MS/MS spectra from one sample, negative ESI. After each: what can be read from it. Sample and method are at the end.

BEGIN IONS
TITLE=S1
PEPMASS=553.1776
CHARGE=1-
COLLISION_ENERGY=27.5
59.0138 266 C2H3O2-
71.0138 273 C3H3O2-
73.0293 144 C3H5O2-
83.0136 20
85.0296 115 C4H5O2-
87.0087 35
89.0242 238 C3H5O3-
96.9600 58
99.0086 30
101.0244 287 C4H5O3-
113.0244 211 C5H5O3-
119.0347 65 C4H7O4-
125.0244 21
131.0348 142 C5H7O4-
159.0295 39
161.0452 205 C6H9O5-
179.0556 20
221.0671 133 C8H13O7-
329.1394 22
331.1193 32
509.1876 999 C21H33O14- (CO2 lost)
END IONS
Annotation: Ion formula C22H33O16-; adduct and structure open.

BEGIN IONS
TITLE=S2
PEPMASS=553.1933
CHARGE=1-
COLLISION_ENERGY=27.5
59.0138 93 C2H3O2-
89.0243 24
101.0242 22
113.0244 21
123.0450 20
136.0529 52
150.0320 349 C8H6O3-•
151.0399 245 C8H7O3-
164.0480 24
165.0555 999 C9H9O3-
180.0426 78
181.0502 45 C9H9O4-
195.0662 633 C10H11O4-
311.0929 86 C18H15O5-
343.1185 156 C19H19O6-
391.1398 497 C20H23O8- (C6H10O5 lost)
553.1913 425 C26H33O13- precursor
END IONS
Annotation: C26H33O13-; most likely C26H34O13 as [M-H]-. No structure assigned.

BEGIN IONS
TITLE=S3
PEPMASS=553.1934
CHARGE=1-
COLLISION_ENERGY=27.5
59.0135 46 C2H3O2-
123.0448 46 C7H7O2-
135.0446 45 C8H7O2-
136.0526 63
150.0320 320 C8H6O3-•
151.0398 235 C8H7O3-
164.0473 36
165.0555 999 C9H9O3-
180.0424 51
181.0500 44
195.0662 524 C10H11O4-
311.0932 66 C18H15O5-
343.1193 122 C19H19O6-
391.1399 485 C20H23O8- (C6H10O5 lost)
553.1905 438 C26H33O13- precursor
END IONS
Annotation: C26H33O13-; most likely C26H34O13 as [M-H]-. No structure assigned. Likely class: Lignan glycosides.

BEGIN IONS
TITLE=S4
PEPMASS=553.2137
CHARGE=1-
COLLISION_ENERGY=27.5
59.0137 202 C2H3O2-
71.0139 175 C3H3O2-
73.0294 36
75.0087 219 C2H3O3-
85.0293 329 C4H5O2-
87.0087 102 C3H3O3-
89.0244 24
99.0087 88 C4H3O3-
101.0238 71 C4H5O3-
113.0244 399 C5H5O3-
178.0239 22
215.1374 25
280.0734 50
283.0973 42 C17H15O4-
411.0132 22
509.2233 999 C22H37O13- (CO2 lost)
END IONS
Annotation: C23H37O15-; most likely C23H38O15 as [M-H]-. No structure assigned.

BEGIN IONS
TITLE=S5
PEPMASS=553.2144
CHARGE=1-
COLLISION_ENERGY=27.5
59.0138 471 C2H3O2-
71.0138 352 C3H3O2-
73.0293 107 C3H5O2-
83.0139 45 C4H3O2-
85.0294 146 C4H5O2-
89.0244 108 C3H5O3-
95.0136 21
99.0084 27
101.0244 322 C4H5O3-
113.0245 177 C5H5O3-
159.0300 27
161.0455 79 C6H9O5-
196.9249 24
347.1693 77
467.2135 180 C20H35O12- (C3H2O3 lost)
509.2238 999 C22H37O13- (CO2 lost)
END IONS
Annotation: Ion formula C23H37O15-; adduct and structure open.

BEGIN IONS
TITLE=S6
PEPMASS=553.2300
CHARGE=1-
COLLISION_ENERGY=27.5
59.0137 121 C2H3O2-
71.0135 39
73.0293 22
89.0241 36
96.9601 20
101.0242 105 C4H5O3-
151.0393 29
152.0473 105 C8H8O3-•
161.0610 20
163.0395 29
164.0479 40
175.0755 29
179.0717 23
180.0793 237 C10H12O3-•
182.0591 29
190.0625 21
191.0709 26
192.0798 76
193.0487 22
194.0583 84
194.0938 32
195.0663 40 C10H11O4-
212.0694 97
226.0850 38
343.1188 37
346.1421 38
358.1422 167 C20H22O6-•
361.1663 196 C20H25O6- (C7H12O6 lost)
373.1660 87 C21H25O6- (C6H12O6 lost)
391.1765 999 C21H27O7- (C6H10O5 lost)
442.1964 20
494.8601 22
509.2285 21
END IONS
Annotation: C27H37O12-; most likely C27H38O12 as [M-H]-. No structure assigned.

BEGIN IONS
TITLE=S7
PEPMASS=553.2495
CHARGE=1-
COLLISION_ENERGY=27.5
59.0138 826 C2H3O2-
71.0137 515 C3H3O2-
73.0294 196 C3H5O2-
75.0086 113 C2H3O3-
83.0136 115 C4H3O2-
85.0293 393 C4H5O2-
87.0085 43 C3H3O3-
87.0450 57 C4H7O2-
89.0244 161 C3H5O3-
95.0133 38
97.0293 32
99.0090 104 C4H3O3-
101.0244 574 C4H5O3-
113.0242 486 C5H5O3-
119.0348 51 C4H7O4-
125.0245 37
131.0347 140 C5H7O4-
131.0717 28
159.0290 29
161.0459 120 C6H9O5-
161.1880 32
220.9378 31
261.1862 55 C17H25O2-
289.1659 40 C14H25O6-
445.7545 31
451.2182 169 C20H35O11- (C4H6O3 lost)
462.9858 30
493.2298 999 C22H37O12- (C2H4O2 lost)
509.2310 636
END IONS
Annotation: C24H41O14-; most likely C22H38O12 as [M+CH3COO]-. No structure assigned.

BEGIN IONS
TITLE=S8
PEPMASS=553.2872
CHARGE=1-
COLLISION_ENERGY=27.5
59.0137 147 C2H3O2-
71.0138 126 C3H3O2-
85.0295 33 C4H5O2-
101.0244 91 C4H5O3-
113.0242 33 C5H5O3-
123.1177 23 C9H15-
143.0510 24 C10H7O-
229.1811 303 C13H25O3-
373.2248 39 C19H33O7- (C6H12O6 lost)
391.2342 500 C19H35O8- (C6H10O5 lost)
449.2462 30
462.5486 25
553.2867 999 C25H45O13- precursor
END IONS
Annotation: C25H45O13-; most likely C25H46O13 as [M-H]-. No structure assigned.

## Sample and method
Source given for the study: Selaginella moellendorffii
Acquired on: Q Exactive
Project: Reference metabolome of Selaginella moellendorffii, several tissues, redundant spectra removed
